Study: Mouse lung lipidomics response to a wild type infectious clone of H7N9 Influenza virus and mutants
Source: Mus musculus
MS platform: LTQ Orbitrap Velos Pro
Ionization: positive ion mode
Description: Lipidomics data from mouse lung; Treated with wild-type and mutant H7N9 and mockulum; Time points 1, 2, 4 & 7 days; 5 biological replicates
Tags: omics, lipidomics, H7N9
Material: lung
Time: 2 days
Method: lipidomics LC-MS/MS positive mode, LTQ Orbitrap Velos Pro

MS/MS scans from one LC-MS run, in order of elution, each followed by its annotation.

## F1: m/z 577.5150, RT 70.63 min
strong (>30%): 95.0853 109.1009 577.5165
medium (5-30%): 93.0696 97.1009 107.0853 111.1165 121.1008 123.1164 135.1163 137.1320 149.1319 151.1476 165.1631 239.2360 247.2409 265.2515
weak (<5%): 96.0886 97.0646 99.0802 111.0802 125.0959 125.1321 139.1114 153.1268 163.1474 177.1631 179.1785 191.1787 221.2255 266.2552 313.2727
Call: Composition C37H69O4+; not identified further. Likely class: Glycerolipids.
Annotated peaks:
93.0696: C7H9+
95.0853: C7H11+
97.1009: C7H13+
107.0853: C8H11+
109.1009: C8H13+
111.1165: C8H15+
121.1008: C9H13+
123.1164: C9H15+
125.1321: C9H17+
135.1163: C10H15+
137.1320: C10H17+
139.1114: C9H15O+
149.1319: C11H17+
151.1476: C11H19+
153.1268: C10H17O+
163.1474: C12H19+
165.1631: C12H21+
221.2255: C16H29+
239.2360: C16H31O+
247.2409: C18H31+
265.2515: C18H33O+
577.5165: C37H69O4+ precursor

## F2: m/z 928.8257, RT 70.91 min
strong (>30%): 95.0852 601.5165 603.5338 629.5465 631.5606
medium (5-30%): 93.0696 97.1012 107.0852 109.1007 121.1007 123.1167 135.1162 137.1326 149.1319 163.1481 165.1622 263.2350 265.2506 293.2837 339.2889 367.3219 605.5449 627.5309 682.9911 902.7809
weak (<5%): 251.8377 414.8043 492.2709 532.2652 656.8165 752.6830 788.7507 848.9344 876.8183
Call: triacylglycerol; TG 56:4; C59H106O6; [M+NH4]+.
Annotated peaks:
93.0696: C7H9+
95.0852: C7H11+
97.1012: C7H13+
107.0852: C8H11+
109.1007: C8H13+
121.1007: C9H13+
123.1167: C9H15+
135.1162: C10H15+
137.1326: C10H17+
149.1319: C11H17+
163.1481: C12H19+
165.1622: C12H21+
263.2350: C18H31O+
265.2506: C18H33O+
293.2837: C20H37O+
339.2889: C21H39O3+
601.5165: C39H69O4+
603.5338: C39H71O4+
627.5309: C41H71O4+
629.5465: C41H73O4+

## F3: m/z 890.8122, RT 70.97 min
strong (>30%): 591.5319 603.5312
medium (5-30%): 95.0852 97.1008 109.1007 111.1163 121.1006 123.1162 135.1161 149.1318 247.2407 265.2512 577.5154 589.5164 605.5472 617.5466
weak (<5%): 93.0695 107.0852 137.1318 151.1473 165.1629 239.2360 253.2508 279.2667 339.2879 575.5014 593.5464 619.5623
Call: [M+NH4]+ of TG 53:2, C56H104O6 (rule-based lipid annotation). Only the total of carbons and double bonds is known.
Annotated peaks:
95.0852: C7H11+
97.1008: C7H13+
109.1007: C8H13+
111.1163: C8H15+
121.1006: C9H13+
123.1162: C9H15+
135.1161: C10H15+
149.1318: C11H17+
247.2407: C18H31+
265.2512: C18H33O+
575.5014: C37H67O4+
577.5154: C37H69O4+
589.5164: C38H69O4+
591.5319: C38H71O4+
603.5312: C39H71O4+
605.5472: C39H73O4+
617.5466: C40H73O4+

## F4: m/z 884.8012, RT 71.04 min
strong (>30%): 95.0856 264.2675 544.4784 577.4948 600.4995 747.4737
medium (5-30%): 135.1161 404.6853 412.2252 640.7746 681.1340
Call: Composition C57H106NO5+; not identified further.
Annotated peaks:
95.0856: C7H11+
135.1161: C10H15+
264.2675: C18H34N+
600.4995: C38H66NO4+

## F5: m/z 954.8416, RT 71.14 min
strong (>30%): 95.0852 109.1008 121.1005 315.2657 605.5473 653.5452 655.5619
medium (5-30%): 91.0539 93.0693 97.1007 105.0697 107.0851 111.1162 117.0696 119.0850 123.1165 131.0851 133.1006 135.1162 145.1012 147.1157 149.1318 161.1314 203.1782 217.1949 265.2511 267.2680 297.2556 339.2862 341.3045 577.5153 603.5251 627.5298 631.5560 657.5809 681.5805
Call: Lipid: TG 58:5 (C61H108O6, [M+NH4]+).
Annotated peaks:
91.0539: C7H7+
93.0693: C7H9+
95.0852: C7H11+
97.1007: C7H13+
105.0697: C8H9+
107.0851: C8H11+
109.1008: C8H13+
111.1162: C8H15+
117.0696: C9H9+
119.0850: C9H11+
121.1005: C9H13+
123.1165: C9H15+
131.0851: C10H11+
133.1006: C10H13+
135.1162: C10H15+
145.1012: C11H13+
147.1157: C11H15+
149.1318: C11H17+
161.1314: C12H17+
203.1782: C15H23+
217.1949: C16H25+
265.2511: C18H33O+
267.2680: C18H35O+
297.2556: C22H33+
315.2657: C22H35O+
341.3045: C21H41O3+
577.5153: C37H69O4+
605.5473: C39H73O4+
627.5298: C41H71O4+
653.5452: C43H73O4+
655.5619: C43H75O4+
657.5809: C43H77O4+
681.5805: C45H77O4+

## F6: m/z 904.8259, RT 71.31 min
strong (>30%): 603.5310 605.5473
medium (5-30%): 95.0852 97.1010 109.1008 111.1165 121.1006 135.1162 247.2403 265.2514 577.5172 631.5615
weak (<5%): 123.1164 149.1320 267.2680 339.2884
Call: [M+NH4]+ of TG 54:2, C57H106O6 (rule-based lipid annotation).
Annotated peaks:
95.0852: C7H11+
97.1010: C7H13+
109.1008: C8H13+
111.1165: C8H15+
121.1006: C9H13+
123.1164: C9H15+
135.1162: C10H15+
149.1320: C11H17+
247.2403: C18H31+
265.2514: C18H33O+
577.5172: C37H69O4+
603.5310: C39H71O4+
605.5473: C39H73O4+
631.5615: C41H75O4+

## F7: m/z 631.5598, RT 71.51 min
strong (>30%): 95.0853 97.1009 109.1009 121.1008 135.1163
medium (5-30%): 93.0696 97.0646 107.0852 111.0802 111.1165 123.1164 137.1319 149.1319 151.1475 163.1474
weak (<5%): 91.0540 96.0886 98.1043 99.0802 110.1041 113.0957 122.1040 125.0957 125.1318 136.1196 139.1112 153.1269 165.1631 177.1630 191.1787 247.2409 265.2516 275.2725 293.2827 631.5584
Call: Ion formula probably C41H75O4+.
Annotated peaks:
91.0540: C7H7+
93.0696: C7H9+
95.0853: C7H11+
97.0646: C6H9O+
97.1009: C7H13+
107.0852: C8H11+
109.1009: C8H13+
111.0802: C7H11O+
111.1165: C8H15+
121.1008: C9H13+
123.1164: C9H15+
135.1163: C10H15+
137.1319: C10H17+
139.1112: C9H15O+
149.1319: C11H17+
151.1475: C11H19+
163.1474: C12H19+
247.2409: C18H31+
265.2516: C18H33O+
631.5584: C41H75O4+ precursor

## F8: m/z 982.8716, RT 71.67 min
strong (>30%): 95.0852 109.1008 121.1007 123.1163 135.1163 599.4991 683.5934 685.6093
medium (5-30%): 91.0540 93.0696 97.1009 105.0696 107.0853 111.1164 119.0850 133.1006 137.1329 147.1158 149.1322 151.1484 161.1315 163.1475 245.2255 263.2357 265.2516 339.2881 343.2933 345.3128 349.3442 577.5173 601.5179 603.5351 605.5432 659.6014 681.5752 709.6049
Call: Lipid: TG 60:5 (C63H112O6, [M+NH4]+).
Annotated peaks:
91.0540: C7H7+
93.0696: C7H9+
95.0852: C7H11+
97.1009: C7H13+
105.0696: C8H9+
107.0853: C8H11+
109.1008: C8H13+
111.1164: C8H15+
119.0850: C9H11+
121.1007: C9H13+
123.1163: C9H15+
133.1006: C10H13+
135.1163: C10H15+
137.1329: C10H17+
147.1158: C11H15+
149.1322: C11H17+
151.1484: C11H19+
161.1315: C12H17+
163.1475: C12H19+
245.2255: C18H29+
263.2357: C18H31O+
265.2516: C18H33O+
339.2881: C21H39O3+
345.3128: C24H41O+
349.3442: C24H45O+
577.5173: C37H69O4+
599.4991: C39H67O4+
601.5179: C39H69O4+
603.5351: C39H71O4+
683.5934: C45H79O4+
685.6093: C45H81O4+

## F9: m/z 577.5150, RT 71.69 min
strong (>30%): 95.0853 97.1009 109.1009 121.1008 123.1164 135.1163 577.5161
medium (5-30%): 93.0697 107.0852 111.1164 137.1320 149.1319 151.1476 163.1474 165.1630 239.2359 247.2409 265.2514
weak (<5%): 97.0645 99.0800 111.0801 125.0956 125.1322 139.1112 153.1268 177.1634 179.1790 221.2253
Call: Composition C37H69O4+; not identified further. Likely class: Glycerolipids.
Annotated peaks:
93.0697: C7H9+
95.0853: C7H11+
97.1009: C7H13+
107.0852: C8H11+
109.1009: C8H13+
111.1164: C8H15+
121.1008: C9H13+
123.1164: C9H15+
125.1322: C9H17+
135.1163: C10H15+
137.1320: C10H17+
149.1319: C11H17+
151.1476: C11H19+
153.1268: C10H17O+
163.1474: C12H19+
165.1630: C12H21+
239.2359: C16H31O+
247.2409: C18H31+
265.2514: C18H33O+
577.5161: C37H69O4+ precursor

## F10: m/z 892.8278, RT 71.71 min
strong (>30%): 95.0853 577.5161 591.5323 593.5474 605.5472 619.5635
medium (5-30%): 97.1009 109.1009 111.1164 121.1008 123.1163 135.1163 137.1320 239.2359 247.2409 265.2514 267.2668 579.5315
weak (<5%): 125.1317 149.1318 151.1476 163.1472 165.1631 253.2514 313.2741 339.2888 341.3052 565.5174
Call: Lipid: TG 53:1 (C56H106O6, [M+NH4]+). Sum composition; the individual chains are not resolved.
Annotated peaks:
95.0853: C7H11+
97.1009: C7H13+
109.1009: C8H13+
111.1164: C8H15+
121.1008: C9H13+
123.1163: C9H15+
135.1163: C10H15+
137.1320: C10H17+
149.1318: C11H17+
151.1476: C11H19+
239.2359: C16H31O+
247.2409: C18H31+
265.2514: C18H33O+
267.2668: C18H35O+
577.5161: C37H69O4+
579.5315: C37H71O4+
591.5323: C38H71O4+
593.5474: C38H73O4+
605.5472: C39H73O4+
619.5635: C40H75O4+

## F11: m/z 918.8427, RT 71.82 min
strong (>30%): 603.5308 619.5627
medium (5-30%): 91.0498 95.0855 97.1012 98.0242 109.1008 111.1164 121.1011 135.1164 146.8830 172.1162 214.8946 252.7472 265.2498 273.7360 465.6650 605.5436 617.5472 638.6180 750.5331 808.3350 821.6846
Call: triacylglycerol; TG 55:2; C58H108O6; [M+NH4]+.
Annotated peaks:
95.0855: C7H11+
97.1012: C7H13+
98.0242: C4H4NO2+
109.1008: C8H13+
111.1164: C8H15+
121.1011: C9H13+
135.1164: C10H15+
603.5308: C39H71O4+
617.5472: C40H73O4+
619.5627: C40H75O4+

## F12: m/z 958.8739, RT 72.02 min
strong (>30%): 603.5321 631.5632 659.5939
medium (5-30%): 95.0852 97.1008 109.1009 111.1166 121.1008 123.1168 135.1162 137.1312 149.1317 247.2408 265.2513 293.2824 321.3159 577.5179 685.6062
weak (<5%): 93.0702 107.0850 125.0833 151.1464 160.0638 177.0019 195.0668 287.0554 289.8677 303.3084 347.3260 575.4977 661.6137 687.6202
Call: Lipid: TG 58:3 (C61H112O6, [M+NH4]+).
Annotated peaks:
93.0702: C7H9+
95.0852: C7H11+
97.1008: C7H13+
109.1009: C8H13+
111.1166: C8H15+
121.1008: C9H13+
123.1168: C9H15+
135.1162: C10H15+
137.1312: C10H17+
149.1317: C11H17+
247.2408: C18H31+
265.2513: C18H33O+
293.2824: C20H37O+
577.5179: C37H69O4+
603.5321: C39H71O4+
631.5632: C41H75O4+
659.5939: C43H79O4+
661.6137: C43H81O4+
